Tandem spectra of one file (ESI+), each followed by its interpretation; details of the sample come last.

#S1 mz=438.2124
81.0702, 16 C6H9+; 107.0856, 15 C8H11+; 109.0649, 14 C7H9O+; 119.0856, 18 C9H11+; 123.0808, 14 C8H11O+; 133.1012, 14 C10H13+
157.1011, 14 C12H13+; 161.0962, 16 C11H13O+; 269.1540, 18 C18H21O2+; 293.1543, 19 C20H21O2+; 297.1494, 20 C19H21O3+; 311.1644, 30 C20H23O3+
315.1597, 20 C19H23O4+; 325.1436, 15 C20H21O4+; 329.1755, 22 C20H25O4+; 339.1593, 40 C21H23O4+ loss of CH9NO4; 343.1545, 19 C20H23O5+ loss of C2H9NO3; 357.1704, 63 C21H25O5+ loss of CH7NO3
361.1657, 20 C20H25O6+ loss of C2H7NO2; 367.1546, 24 C22H23O5+ loss of H9NO3; 375.1433, 21 C20H23O7+ loss of C2H9NO; 375.1815, 36 C21H27O6+ loss of CH5NO2; 385.1650, 60 C22H25O6+ loss of 2 H2O + NH3; 385.2037, 20
403.1358, 18; 403.1759, 100 C22H27O7+ loss of H2O + NH3; 421.1435, 18; 421.1905, 62
Assignment: Likely formula C22H28O8 ([M+NH4]+, ion C22H32NO8+). Estimated probability 0.97. Observed at 373 s.

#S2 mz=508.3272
81.0701, 3 C6H9+; 91.0544, 3 C7H7+; 93.0700, 6 C7H9+; 95.0856, 3 C7H11+; 105.0701, 3 C8H9+; 107.0859, 3 C8H11+
109.0650, 3 C7H9O+; 110.0966, 53 C7H12N+; 119.0857, 2 C9H11+; 121.1013, 2 C9H13+; 133.1011, 2 C10H13+; 135.0806, 2 C9H11O+
145.1015, 2 C11H13+; 416.3166, 4 C26H42NO3+ loss of C2H4O4; 434.3276, 11 C26H44NO4+ loss of C2H2O3; 455.1571, 2; 472.3066, 14 C28H42NO5+ loss of 2 H2O; 473.1705, 3
473.2197, 3; 490.3172, 51 C28H44NO6+ loss of H2O; 508.3276, 100 C28H46NO7+ (precursor)
Assignment: The ion is C28H46NO7+. Estimated probability 1.00. Observed at 372 s.

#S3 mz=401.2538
81.0702, 11 C6H9+; 83.0494, 12 C5H7O+; 93.0701, 11 C7H9+; 95.0857, 13 C7H11+; 101.0599, 22 C5H9O2+; 107.0855, 13 C8H11+
109.0649, 15 C7H9O+; 111.0442, 45 C6H7O2+; 119.0857, 13 C9H11+; 121.0649, 15 C8H9O+; 121.1014, 11 C9H13+; 123.0806, 24 C8H11O+
129.0547, 41 C6H9O3+; 131.0857, 15 C10H11+; 145.1015, 14 C11H13+; 147.0655, 21 C6H11O4+; 149.0963, 54 C10H13O+; 161.0963, 11 C11H13O+
175.1118, 12 C12H15O+; 183.1018, 19 C10H15O3+; 201.1121, 58 C10H17O4+; 217.1590, 17 C15H21O+; 273.1855, 27 C18H25O2+; 291.1959, 100 C18H27O3+
348.1518, 11; 365.2343, 16; 366.1621, 17; 401.2486, 14
Assignment: The ion is C21H37O7+. Estimated probability 0.91. Observed at 373 s.

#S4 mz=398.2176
123.0806, 21 C8H11O+; 217.1226, 18 C14H17O2+; 229.1229, 23; 243.1382, 25; 257.1539, 22 C17H21O2+; 271.1331, 28 C17H19O3+
271.1693, 21 C18H23O2+; 273.1488, 18 C17H21O3+; 275.1283, 18; 285.1487, 21 C18H21O3+; 289.1438, 29 C17H21O4+; 299.1283, 28 C18H19O4+ loss of C2H13NO3
299.1644, 44 C19H23O3+ loss of CH9NO4; 303.1230, 18 C17H19O5+ loss of C3H13NO2; 303.1595, 25 C18H23O4+ loss of C2H9NO3; 317.1385, 56 C18H21O5+ loss of C2H11NO2; 317.1753, 55 C19H25O4+ loss of CH7NO3; 319.1548, 25 C18H23O5+ loss of C2H9NO2
321.1335, 21 C17H21O6+ loss of C3H11NO; 327.1595, 40 C20H23O4+ loss of H9NO3; 335.1492, 62 C18H23O6+ loss of C2H9NO; 335.1861, 22 C19H27O5+ loss of CH5NO2; 345.1330, 44; 345.1703, 90 C20H25O5+ loss of 2 H2O + NH3
363.1436, 100; 363.1811, 100 C20H27O6+ loss of H2O + NH3; 381.1543, 65; 381.1924, 43
Assignment: Likely formula C20H28O7 ([M+NH4]+, ion C20H32NO7+). Estimated probability 0.96. Observed at 371 s.

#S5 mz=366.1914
105.0700, 8 C8H9+; 121.0649, 5 C8H9O+; 133.0649, 100 C9H9O+; 145.0649, 7 C10H9O+; 163.0754, 6 C10H11O2+; 181.0863, 10 C10H13O3+
186.1129, 5 C9H16NO3+; 257.1542, 5 C17H21O2+; 285.1490, 9 C18H21O3+ loss of CH7NO3; 303.1597, 10 C18H23O4+ loss of CH5NO2; 313.1440, 9 C19H21O4+ loss of 2 H2O + NH3; 331.1545, 19 C19H23O5+ loss of H2O + NH3
343.1125, 5; 349.1279, 5; 349.1653, 22 C19H25O6+ loss of NH3; 366.1931, 8 C19H28NO6+ (precursor)
Assignment: Likely formula C19H24O6 ([M+NH4]+, ion C19H28NO6+). Estimated probability 0.99. Observed at 374 s.

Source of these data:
Source given for the study: environmental samples
Mass spectrometer: Q Exactive
Study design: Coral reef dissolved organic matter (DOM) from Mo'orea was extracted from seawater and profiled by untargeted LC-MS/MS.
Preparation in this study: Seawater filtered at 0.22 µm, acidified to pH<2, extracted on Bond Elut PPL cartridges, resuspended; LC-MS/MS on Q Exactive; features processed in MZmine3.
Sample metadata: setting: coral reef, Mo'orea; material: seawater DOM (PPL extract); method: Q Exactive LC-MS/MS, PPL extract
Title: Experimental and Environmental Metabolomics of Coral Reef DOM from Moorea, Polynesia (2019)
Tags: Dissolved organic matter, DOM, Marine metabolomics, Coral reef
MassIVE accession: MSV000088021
